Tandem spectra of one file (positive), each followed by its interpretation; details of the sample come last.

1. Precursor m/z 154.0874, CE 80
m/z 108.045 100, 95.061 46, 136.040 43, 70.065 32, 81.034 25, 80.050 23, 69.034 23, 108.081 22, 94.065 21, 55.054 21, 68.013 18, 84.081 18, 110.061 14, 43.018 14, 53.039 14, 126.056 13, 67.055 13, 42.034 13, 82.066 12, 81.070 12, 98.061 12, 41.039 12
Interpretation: Ion formula C8H12NO2+; adduct and structure open.

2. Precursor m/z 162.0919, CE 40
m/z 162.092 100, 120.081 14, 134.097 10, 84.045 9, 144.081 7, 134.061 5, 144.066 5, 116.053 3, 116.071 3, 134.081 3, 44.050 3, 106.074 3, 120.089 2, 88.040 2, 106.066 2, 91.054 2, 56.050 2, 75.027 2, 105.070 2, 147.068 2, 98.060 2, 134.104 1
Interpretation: Ion formula C10H12NO+; adduct and structure open.

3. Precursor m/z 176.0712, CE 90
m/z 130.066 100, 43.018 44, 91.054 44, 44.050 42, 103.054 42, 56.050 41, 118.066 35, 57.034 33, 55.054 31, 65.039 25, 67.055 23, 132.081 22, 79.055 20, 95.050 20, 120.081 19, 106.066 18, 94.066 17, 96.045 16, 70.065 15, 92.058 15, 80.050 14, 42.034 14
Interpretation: C10H10NO2+; most likely C10H9NO2 as [M+H]+. No structure assigned.

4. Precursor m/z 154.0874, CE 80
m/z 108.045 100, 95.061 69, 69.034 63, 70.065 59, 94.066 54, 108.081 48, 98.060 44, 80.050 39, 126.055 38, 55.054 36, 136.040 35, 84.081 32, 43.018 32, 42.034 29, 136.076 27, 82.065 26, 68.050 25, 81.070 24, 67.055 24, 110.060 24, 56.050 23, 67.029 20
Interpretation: Ion formula C8H12NO2+; adduct and structure open.

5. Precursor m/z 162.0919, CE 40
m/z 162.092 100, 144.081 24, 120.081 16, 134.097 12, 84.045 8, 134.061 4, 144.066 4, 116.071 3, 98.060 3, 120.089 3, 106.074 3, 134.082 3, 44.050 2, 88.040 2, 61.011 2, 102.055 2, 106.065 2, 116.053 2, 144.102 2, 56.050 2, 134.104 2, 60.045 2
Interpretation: Fragments: 144.081 C10H10N+, 134.097 C9H12N+, 120.081 C8H10N+, 84.045 C4H6NO+. Ion formula C10H12NO+; adduct and structure open.

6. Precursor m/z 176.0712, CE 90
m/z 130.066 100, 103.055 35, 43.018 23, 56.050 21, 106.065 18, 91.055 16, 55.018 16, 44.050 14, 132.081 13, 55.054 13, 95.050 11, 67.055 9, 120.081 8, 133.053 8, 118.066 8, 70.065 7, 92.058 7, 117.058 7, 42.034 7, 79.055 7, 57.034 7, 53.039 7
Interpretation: Peaks explained: 130.066 C9H8N+, 103.055 C8H7+. C10H10NO2+; most likely C10H9NO2 as [M+H]+. No structure assigned.

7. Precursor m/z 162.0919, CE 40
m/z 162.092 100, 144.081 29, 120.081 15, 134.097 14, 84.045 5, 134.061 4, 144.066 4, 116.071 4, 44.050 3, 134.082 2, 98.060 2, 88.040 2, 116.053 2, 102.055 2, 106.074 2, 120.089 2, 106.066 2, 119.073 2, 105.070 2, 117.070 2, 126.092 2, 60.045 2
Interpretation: Assigned ions: 144.081 C10H10N+, 120.081 C8H10N+. Ion formula C10H12NO+; adduct and structure open.

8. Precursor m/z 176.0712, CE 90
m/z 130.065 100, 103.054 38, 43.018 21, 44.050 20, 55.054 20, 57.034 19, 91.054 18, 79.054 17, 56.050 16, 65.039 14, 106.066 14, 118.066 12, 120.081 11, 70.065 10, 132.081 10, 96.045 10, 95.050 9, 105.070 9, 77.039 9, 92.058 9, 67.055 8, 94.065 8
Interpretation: Fragment formulas: 130.065 C9H8N+, 103.054 C8H7+, 57.034 C3H5O+, 55.054 C4H7+, 44.050 C2H6N+, 43.018 C2H3O+. C10H10NO2+; most likely C10H9NO2 as [M+H]+. No structure assigned.

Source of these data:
Instrument: Thermo Orbitrap Exploris 480
Study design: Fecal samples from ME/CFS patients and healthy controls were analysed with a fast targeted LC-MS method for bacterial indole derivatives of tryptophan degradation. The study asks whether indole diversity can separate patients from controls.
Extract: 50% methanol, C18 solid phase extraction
Material: feces
Clinical group: healthy control
This injection: condition: Control; sample source: Fecal sample
Data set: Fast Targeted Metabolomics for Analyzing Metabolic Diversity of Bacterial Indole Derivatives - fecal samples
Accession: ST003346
